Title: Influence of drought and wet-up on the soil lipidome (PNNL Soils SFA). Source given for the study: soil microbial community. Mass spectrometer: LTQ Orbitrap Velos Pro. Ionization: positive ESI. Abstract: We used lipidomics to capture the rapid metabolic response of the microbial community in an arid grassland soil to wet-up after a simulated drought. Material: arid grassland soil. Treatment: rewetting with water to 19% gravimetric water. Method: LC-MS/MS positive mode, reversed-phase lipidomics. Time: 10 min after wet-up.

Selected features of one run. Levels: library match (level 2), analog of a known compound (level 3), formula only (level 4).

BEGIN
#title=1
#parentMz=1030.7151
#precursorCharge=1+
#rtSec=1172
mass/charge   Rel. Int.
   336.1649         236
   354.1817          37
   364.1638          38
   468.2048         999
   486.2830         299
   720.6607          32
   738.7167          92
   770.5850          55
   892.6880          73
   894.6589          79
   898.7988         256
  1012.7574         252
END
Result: Unknown.

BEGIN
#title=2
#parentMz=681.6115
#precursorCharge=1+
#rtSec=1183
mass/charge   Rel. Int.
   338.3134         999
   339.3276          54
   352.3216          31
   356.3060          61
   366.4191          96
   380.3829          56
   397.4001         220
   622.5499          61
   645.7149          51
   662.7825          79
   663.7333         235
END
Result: Not annotated.

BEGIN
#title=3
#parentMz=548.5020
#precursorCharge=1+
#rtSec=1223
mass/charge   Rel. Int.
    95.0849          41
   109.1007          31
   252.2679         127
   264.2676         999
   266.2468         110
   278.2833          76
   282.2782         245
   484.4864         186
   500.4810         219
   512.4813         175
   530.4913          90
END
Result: Level 3: Cer 18:1;O2/17:2 | C35H65NO3 | [M+H]+. Double-bond positions are not determined.
Peak formulas, by exact mass: 530.4913 C35H64NO2+ loss of H2O; 512.4813 C35H62NO+ loss of 2 H2O; 500.4810 C34H62NO+ loss of CH4O2; 484.4864 C34H62N+ loss of CH2O2 + H2O; 282.2782 C18H36NO+; 278.2833 C19H36N+; 266.2468 C17H32NO+; 264.2676 C18H34N+; 252.2679 C17H34N+; 95.0849 C7H11+

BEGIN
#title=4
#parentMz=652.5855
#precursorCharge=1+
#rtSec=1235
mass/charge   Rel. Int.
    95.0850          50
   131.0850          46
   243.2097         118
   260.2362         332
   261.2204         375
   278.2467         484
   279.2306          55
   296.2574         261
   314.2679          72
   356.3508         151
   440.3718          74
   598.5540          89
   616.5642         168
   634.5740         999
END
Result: Ion C40H78NO5+, likely [M+H]+ of C40H77NO5; structure open. (p = 0.99).
Peak formulas, by exact mass: 634.5740 C40H76NO4+ loss of H2O; 616.5642 C40H74NO3+ loss of 2 H2O; 598.5540 C40H72NO2+ loss of 3 H2O; 440.3718 C26H50NO4+; 356.3508 C22H46NO2+; 314.2679 C18H36NO3+; 296.2574 C18H34NO2+; 279.2306 C18H31O2+; 278.2467 C18H32NO+; 261.2204 C18H29O+; 260.2362 C18H30N+; 243.2097 C18H27+; 131.0850 C10H11+; 95.0850 C7H11+

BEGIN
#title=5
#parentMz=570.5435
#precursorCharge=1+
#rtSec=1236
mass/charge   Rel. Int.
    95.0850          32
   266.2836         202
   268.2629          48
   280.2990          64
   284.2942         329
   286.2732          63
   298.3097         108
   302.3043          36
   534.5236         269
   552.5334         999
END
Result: Ion C35H72NO4+, likely [M+H]+ of C35H71NO4; structure open. (p = 0.98).
Peak formulas, by exact mass: 552.5334 C35H70NO3+ loss of H2O; 534.5236 C35H68NO2+ loss of 2 H2O; 298.3097 C19H40NO+; 286.2732 C17H36NO2+; 284.2942 C18H38NO+; 280.2990 C19H38N+; 268.2629 C17H34NO+; 266.2836 C18H36N+

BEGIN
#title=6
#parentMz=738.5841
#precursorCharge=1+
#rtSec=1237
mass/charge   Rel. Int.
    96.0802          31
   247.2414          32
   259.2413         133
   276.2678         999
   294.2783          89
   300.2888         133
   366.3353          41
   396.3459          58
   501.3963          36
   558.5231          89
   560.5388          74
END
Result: Ion C43H80NO8+, likely [M+H]+ of C43H79NO8; structure open. Class: Sphingolipids. (p = 0.98).
Peak formulas, by exact mass: 560.5388 C37H70NO2+; 558.5231 C37H68NO2+; 396.3459 C24H46NO3+; 366.3353 C23H44NO2+; 300.2888 C18H38NO2+; 294.2783 C19H36NO+; 276.2678 C19H34N+; 259.2413 C19H31+

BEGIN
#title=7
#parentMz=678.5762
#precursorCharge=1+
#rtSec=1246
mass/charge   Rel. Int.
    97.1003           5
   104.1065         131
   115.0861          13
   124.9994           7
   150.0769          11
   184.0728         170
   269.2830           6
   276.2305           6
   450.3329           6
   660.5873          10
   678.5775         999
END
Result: Ion C38H81NO6P+, likely [M+H]+ of C38H80NO6P; structure open. (p = 0.96).
Peak formulas, by exact mass: 678.5775 C38H81NO6P+ precursor; 184.0728 C5H15NO4P+; 104.1065 C5H14NO+

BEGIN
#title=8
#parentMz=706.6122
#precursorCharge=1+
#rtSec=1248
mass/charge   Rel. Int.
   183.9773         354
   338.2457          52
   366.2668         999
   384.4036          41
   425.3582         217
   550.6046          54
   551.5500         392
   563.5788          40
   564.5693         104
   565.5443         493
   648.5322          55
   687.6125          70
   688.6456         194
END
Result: Not annotated.

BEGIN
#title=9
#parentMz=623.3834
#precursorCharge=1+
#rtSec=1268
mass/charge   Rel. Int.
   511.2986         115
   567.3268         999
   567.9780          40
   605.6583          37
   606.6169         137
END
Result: Not annotated.

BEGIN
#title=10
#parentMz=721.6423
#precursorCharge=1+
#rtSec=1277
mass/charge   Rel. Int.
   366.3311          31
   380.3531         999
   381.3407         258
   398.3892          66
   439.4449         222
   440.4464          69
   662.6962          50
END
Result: Unknown.

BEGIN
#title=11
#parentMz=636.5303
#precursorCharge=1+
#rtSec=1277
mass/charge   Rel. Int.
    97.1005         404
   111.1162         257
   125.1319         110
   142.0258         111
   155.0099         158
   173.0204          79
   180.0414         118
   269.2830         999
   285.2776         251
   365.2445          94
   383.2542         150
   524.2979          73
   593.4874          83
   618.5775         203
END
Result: Lipid PE O-30:0 (C35H74NO6P, [M+H]+); chains and positions are not fixed. (p = 0.90).
Peak formulas, by exact mass: 593.4874 C33H70O6P+ loss of C2H5N; 383.2542 C18H40O6P+; 365.2445 C18H38O5P+; 285.2776 C18H37O2+; 269.2830 C18H37O+; 180.0414 C5H11NO4P+; 173.0204 C3H10O6P+; 155.0099 C3H8O5P+; 142.0258 C2H9NO4P+; 125.1319 C9H17+; 111.1162 C8H15+; 97.1005 C7H13+

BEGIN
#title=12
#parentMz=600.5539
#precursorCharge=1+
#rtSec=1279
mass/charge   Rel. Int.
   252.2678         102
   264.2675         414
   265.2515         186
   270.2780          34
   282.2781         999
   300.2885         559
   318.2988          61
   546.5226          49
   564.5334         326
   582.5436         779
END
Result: Ion C36H74NO5+, likely [M+H]+ of C36H73NO5; structure open. (p = 0.99).
Peak formulas, by exact mass: 582.5436 C36H72NO4+ loss of H2O; 564.5334 C36H70NO3+ loss of 2 H2O; 546.5226 C36H68NO2+ loss of 3 H2O; 318.2988 C18H40NO3+; 300.2885 C18H38NO2+; 282.2781 C18H36NO+; 265.2515 C18H33O+; 264.2675 C18H34N+; 252.2678 C17H34N+

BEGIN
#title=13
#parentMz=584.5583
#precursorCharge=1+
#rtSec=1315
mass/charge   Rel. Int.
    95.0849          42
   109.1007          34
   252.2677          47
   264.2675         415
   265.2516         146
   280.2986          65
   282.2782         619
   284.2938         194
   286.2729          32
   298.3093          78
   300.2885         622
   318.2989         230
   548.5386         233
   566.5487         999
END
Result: Cer 36:0;O3, C36H73NO4, [M+H]+ (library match).
Peak formulas, by exact mass: 566.5487 C36H72NO3+ loss of H2O; 548.5386 C36H70NO2+ loss of 2 H2O; 318.2989 C18H40NO3+; 300.2885 C18H38NO2+; 284.2938 C18H38NO+; 282.2782 C18H36NO+; 265.2516 C18H33O+; 264.2675 C18H34N+; 252.2677 C17H34N+; 95.0849 C7H11+

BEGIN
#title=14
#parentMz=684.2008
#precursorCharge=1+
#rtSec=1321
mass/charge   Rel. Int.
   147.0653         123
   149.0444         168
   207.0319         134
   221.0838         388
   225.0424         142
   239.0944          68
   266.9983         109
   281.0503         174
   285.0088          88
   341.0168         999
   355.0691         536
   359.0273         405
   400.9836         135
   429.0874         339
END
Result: Unassigned.

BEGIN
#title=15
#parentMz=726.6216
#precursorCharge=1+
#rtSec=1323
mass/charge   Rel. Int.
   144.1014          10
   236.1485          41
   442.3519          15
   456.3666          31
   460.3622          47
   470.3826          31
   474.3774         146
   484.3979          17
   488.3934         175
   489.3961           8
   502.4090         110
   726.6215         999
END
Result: [M+H]+ of DGTS 33:0, C43H83NO7 (rule-based lipid annotation).
Peak formulas, by exact mass: 726.6215 C43H84NO7+ precursor; 502.4090 C28H56NO6+; 488.3934 C27H54NO6+; 484.3979 C28H54NO5+; 474.3774 C26H52NO6+; 470.3826 C27H52NO5+; 460.3622 C25H50NO6+; 456.3666 C26H50NO5+; 442.3519 C25H48NO5+; 236.1485 C10H22NO5+; 144.1014 C7H14NO2+

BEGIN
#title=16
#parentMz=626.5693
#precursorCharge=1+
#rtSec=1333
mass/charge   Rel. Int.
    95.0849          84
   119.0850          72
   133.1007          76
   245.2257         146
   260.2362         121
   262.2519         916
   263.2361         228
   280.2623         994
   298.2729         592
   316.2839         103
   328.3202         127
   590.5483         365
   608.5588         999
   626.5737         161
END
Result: Ion C38H76NO5+, likely [M+H]+ of C38H75NO5; structure open. Class: Sphingolipids. (p = 0.99).
Peak formulas, by exact mass: 626.5737 C38H76NO5+ precursor; 608.5588 C38H74NO4+ loss of H2O; 590.5483 C38H72NO3+ loss of 2 H2O; 328.3202 C20H42NO2+; 316.2839 C18H38NO3+; 298.2729 C18H36NO2+; 280.2623 C18H34NO+; 263.2361 C18H31O+; 262.2519 C18H32N+; 260.2362 C18H30N+; 245.2257 C18H29+; 133.1007 C10H13+; 119.0850 C9H11+; 95.0849 C7H11+

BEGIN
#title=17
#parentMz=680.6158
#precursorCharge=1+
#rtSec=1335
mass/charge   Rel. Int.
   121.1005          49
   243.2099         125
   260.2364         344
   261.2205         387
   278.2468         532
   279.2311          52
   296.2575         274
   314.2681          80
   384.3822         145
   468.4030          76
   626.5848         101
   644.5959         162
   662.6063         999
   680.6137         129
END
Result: Ion C42H82NO5+, likely [M+H]+ of C42H81NO5; structure open. (p = 0.93).
Peak formulas, by exact mass: 680.6137 C42H82NO5+ precursor; 662.6063 C42H80NO4+ loss of H2O; 644.5959 C42H78NO3+ loss of 2 H2O; 626.5848 C42H76NO2+ loss of 3 H2O; 468.4030 C28H54NO4+; 384.3822 C24H50NO2+; 314.2681 C18H36NO3+; 296.2575 C18H34NO2+; 279.2311 C18H31O2+; 278.2468 C18H32NO+; 261.2205 C18H29O+; 260.2364 C18H30N+; 243.2099 C18H27+; 121.1005 C9H13+

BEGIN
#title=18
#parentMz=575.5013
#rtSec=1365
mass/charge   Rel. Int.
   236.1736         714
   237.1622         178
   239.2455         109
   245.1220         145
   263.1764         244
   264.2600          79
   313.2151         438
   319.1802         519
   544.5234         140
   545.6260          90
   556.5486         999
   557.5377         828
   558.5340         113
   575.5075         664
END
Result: No annotation.

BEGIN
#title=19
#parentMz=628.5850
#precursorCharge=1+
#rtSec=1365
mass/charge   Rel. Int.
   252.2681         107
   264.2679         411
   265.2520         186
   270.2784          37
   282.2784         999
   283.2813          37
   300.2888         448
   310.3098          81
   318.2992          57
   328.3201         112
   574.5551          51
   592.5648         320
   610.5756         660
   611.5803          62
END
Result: Ion C38H78NO5+, likely [M+H]+ of C38H77NO5; structure open. (p = 0.99).
Peak formulas, by exact mass: 610.5756 C38H76NO4+ loss of H2O; 592.5648 C38H74NO3+ loss of 2 H2O; 574.5551 C38H72NO2+ loss of 3 H2O; 328.3201 C20H42NO2+; 318.2992 C18H40NO3+; 310.3098 C20H40NO+; 300.2888 C18H38NO2+; 282.2784 C18H36NO+; 265.2520 C18H33O+; 264.2679 C18H34N+; 252.2681 C17H34N+

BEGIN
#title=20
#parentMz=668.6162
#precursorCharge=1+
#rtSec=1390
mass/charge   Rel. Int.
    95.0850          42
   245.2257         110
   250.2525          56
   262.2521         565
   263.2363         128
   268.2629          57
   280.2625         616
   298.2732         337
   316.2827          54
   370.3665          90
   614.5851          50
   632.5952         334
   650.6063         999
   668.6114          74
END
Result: Ion C41H82NO5+, likely [M+H]+ of C41H81NO5; structure open. (p = 1.00).
Peak formulas, by exact mass: 668.6114 C41H82NO5+ precursor; 650.6063 C41H80NO4+ loss of H2O; 632.5952 C41H78NO3+ loss of 2 H2O; 614.5851 C41H76NO2+ loss of 3 H2O; 370.3665 C23H48NO2+; 316.2827 C18H38NO3+; 298.2732 C18H36NO2+; 280.2625 C18H34NO+; 268.2629 C17H34NO+; 263.2363 C18H31O+; 262.2521 C18H32N+; 250.2525 C17H32N+; 245.2257 C18H29+; 95.0850 C7H11+

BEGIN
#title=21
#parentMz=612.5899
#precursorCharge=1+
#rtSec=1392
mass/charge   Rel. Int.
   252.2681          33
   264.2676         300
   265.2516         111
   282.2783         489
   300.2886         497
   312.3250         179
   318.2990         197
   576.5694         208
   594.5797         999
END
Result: Ion C38H78NO4+, likely [M+H]+ of C38H77NO4; structure open. (p = 1.00).
Peak formulas, by exact mass: 594.5797 C38H76NO3+ loss of H2O; 576.5694 C38H74NO2+ loss of 2 H2O; 318.2990 C18H40NO3+; 312.3250 C20H42NO+; 300.2886 C18H38NO2+; 282.2783 C18H36NO+; 265.2516 C18H33O+; 264.2676 C18H34N+

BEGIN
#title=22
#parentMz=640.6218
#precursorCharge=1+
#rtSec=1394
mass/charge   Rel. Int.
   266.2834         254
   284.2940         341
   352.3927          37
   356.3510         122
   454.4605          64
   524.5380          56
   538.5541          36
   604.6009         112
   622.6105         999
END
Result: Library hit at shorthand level: Cer 40:0;O3 | C40H81NO4 | [M+H]+.
Peak formulas, by exact mass: 622.6105 C40H80NO3+ loss of H2O; 604.6009 C40H78NO2+ loss of 2 H2O; 356.3510 C22H46NO2+; 284.2940 C18H38NO+; 266.2834 C18H36N+

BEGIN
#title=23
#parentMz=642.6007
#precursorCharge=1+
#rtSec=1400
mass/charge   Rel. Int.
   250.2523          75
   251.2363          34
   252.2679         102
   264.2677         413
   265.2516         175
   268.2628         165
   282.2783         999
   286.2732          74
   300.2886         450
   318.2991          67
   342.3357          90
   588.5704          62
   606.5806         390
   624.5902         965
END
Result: Lipid Cer 39:0;O4 (C39H79NO5, [M+H]+); chains and positions are not fixed. (p = 0.92).
Peak formulas, by exact mass: 624.5902 C39H78NO4+ loss of H2O; 606.5806 C39H76NO3+ loss of 2 H2O; 588.5704 C39H74NO2+ loss of 3 H2O; 342.3357 C21H44NO2+; 318.2991 C18H40NO3+; 300.2886 C18H38NO2+; 286.2732 C17H36NO2+; 282.2783 C18H36NO+; 268.2628 C17H34NO+; 265.2516 C18H33O+; 264.2677 C18H34N+; 252.2679 C17H34N+; 250.2523 C17H32N+

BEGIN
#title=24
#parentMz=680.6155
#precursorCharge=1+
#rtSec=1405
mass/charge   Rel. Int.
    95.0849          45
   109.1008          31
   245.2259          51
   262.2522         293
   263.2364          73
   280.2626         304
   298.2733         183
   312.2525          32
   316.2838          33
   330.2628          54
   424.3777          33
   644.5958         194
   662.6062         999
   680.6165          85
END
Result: Ion C42H82NO5+, likely [M+H]+ of C42H81NO5; structure open. (p = 0.97).
Peak formulas, by exact mass: 680.6165 C42H82NO5+ precursor; 662.6062 C42H80NO4+ loss of H2O; 644.5958 C42H78NO3+ loss of 2 H2O; 330.2628 C18H36NO4+; 298.2733 C18H36NO2+; 280.2626 C18H34NO+; 263.2364 C18H31O+; 262.2522 C18H32N+; 245.2259 C18H29+; 95.0849 C7H11+

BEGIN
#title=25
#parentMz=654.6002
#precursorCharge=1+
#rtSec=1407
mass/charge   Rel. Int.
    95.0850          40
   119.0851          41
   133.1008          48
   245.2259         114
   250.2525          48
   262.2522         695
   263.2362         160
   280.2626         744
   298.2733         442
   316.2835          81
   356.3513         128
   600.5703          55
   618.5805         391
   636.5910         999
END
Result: Ion C40H80NO5+, likely [M+H]+ of C40H79NO5; structure open. Class: Sphingolipids. (p = 0.97).
Peak formulas, by exact mass: 636.5910 C40H78NO4+ loss of H2O; 618.5805 C40H76NO3+ loss of 2 H2O; 600.5703 C40H74NO2+ loss of 3 H2O; 356.3513 C22H46NO2+; 316.2835 C18H38NO3+; 298.2733 C18H36NO2+; 280.2626 C18H34NO+; 263.2362 C18H31O+; 262.2522 C18H32N+; 250.2525 C17H32N+; 245.2259 C18H29+; 133.1008 C10H13+; 119.0851 C9H11+; 95.0850 C7H11+

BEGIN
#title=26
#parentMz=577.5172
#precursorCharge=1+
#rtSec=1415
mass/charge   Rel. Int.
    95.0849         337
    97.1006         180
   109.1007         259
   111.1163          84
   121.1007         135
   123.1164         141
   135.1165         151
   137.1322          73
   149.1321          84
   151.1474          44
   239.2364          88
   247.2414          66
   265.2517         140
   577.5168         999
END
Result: Composition C37H69O4+; not identified further. (p = 1.00).
Peak formulas, by exact mass: 577.5168 C37H69O4+ precursor; 265.2517 C18H33O+; 247.2414 C18H31+; 239.2364 C16H31O+; 151.1474 C11H19+; 149.1321 C11H17+; 137.1322 C10H17+; 135.1165 C10H15+; 123.1164 C9H15+; 121.1007 C9H13+; 111.1163 C8H15+; 109.1007 C8H13+; 97.1006 C7H13+; 95.0849 C7H11+

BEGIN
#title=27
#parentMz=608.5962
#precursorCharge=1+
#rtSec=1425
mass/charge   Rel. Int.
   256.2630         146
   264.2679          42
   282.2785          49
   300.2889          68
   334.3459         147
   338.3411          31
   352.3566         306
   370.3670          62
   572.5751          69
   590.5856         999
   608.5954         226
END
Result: Composition C39H78NO3+; not identified further. (p = 1.00).
Peak formulas, by exact mass: 608.5954 C39H78NO3+ precursor; 590.5856 C39H76NO2+ loss of H2O; 572.5751 C39H74NO+ loss of 2 H2O; 370.3670 C23H48NO2+; 352.3566 C23H46NO+; 334.3459 C23H44N+; 300.2889 C18H38NO2+; 282.2785 C18H36NO+; 264.2679 C18H34N+; 256.2630 C16H34NO+

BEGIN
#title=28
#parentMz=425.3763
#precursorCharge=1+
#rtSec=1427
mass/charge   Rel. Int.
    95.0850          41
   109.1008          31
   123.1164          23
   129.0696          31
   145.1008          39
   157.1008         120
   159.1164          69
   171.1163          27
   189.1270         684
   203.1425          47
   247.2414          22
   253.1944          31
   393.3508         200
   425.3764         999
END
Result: Composition C30H49O+; not identified further. (p = 0.99).
Peak formulas, by exact mass: 425.3764 C30H49O+ precursor; 393.3508 C29H45+ loss of CH4O; 253.1944 C19H25+; 203.1425 C14H19O+; 189.1270 C13H17O+; 159.1164 C12H15+; 157.1008 C12H13+; 145.1008 C11H13+; 129.0696 C10H9+; 109.1008 C8H13+; 95.0850 C7H11+

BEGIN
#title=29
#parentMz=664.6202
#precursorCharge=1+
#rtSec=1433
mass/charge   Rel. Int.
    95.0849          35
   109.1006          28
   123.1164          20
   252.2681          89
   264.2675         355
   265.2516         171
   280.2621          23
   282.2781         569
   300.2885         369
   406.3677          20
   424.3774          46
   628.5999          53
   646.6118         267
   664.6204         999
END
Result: Composition C42H82NO4+; not identified further. (p = 1.00).
Peak formulas, by exact mass: 664.6204 C42H82NO4+ precursor; 646.6118 C42H80NO3+ loss of H2O; 628.5999 C42H78NO2+ loss of 2 H2O; 424.3774 C26H50NO3+; 300.2885 C18H38NO2+; 282.2781 C18H36NO+; 265.2516 C18H33O+; 264.2675 C18H34N+; 252.2681 C17H34N+; 109.1006 C8H13+; 95.0849 C7H11+

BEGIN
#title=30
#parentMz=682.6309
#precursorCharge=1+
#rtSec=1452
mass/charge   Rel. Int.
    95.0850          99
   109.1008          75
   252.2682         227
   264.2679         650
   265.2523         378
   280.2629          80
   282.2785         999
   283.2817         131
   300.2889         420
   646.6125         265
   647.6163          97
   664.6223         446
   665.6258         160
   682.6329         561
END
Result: Composition C42H84NO5+; not identified further. (p = 1.00).
Peak formulas, by exact mass: 682.6329 C42H84NO5+ precursor; 664.6223 C42H82NO4+ loss of H2O; 646.6125 C42H80NO3+ loss of 2 H2O; 300.2889 C18H38NO2+; 282.2785 C18H36NO+; 280.2629 C18H34NO+; 265.2523 C18H33O+; 264.2679 C18H34N+; 252.2682 C17H34N+; 109.1008 C8H13+; 95.0850 C7H11+

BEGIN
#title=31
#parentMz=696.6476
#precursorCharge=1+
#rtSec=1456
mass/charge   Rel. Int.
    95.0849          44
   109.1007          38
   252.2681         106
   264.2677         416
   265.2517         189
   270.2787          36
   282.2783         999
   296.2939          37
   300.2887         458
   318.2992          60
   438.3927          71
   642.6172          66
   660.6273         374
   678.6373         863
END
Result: Ion C43H86NO5+, likely [M+H]+ of C43H85NO5; structure open. (p = 0.99).
Peak formulas, by exact mass: 678.6373 C43H84NO4+ loss of H2O; 660.6273 C43H82NO3+ loss of 2 H2O; 642.6172 C43H80NO2+ loss of 3 H2O; 438.3927 C27H52NO3+; 318.2992 C18H40NO3+; 300.2887 C18H38NO2+; 282.2783 C18H36NO+; 265.2517 C18H33O+; 264.2677 C18H34N+; 252.2681 C17H34N+; 95.0849 C7H11+

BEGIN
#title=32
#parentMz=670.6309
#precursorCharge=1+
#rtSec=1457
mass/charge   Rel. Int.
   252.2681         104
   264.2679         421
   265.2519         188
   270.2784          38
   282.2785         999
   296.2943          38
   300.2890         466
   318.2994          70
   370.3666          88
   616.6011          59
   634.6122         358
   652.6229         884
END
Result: Ion C41H84NO5+, likely [M+H]+ of C41H83NO5; structure open. (p = 1.00).
Peak formulas, by exact mass: 652.6229 C41H82NO4+ loss of H2O; 634.6122 C41H80NO3+ loss of 2 H2O; 616.6011 C41H78NO2+ loss of 3 H2O; 370.3666 C23H48NO2+; 318.2994 C18H40NO3+; 300.2890 C18H38NO2+; 282.2785 C18H36NO+; 265.2519 C18H33O+; 264.2679 C18H34N+; 252.2681 C17H34N+

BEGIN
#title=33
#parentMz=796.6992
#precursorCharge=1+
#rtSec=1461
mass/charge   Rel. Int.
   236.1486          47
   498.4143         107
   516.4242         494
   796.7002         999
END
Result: [M+H]+ of DGTS 38:0, C48H93NO7 (rule-based lipid annotation).
Peak formulas, by exact mass: 796.7002 C48H94NO7+ precursor; 516.4242 C29H58NO6+; 498.4143 C29H56NO5+; 236.1486 C10H22NO5+
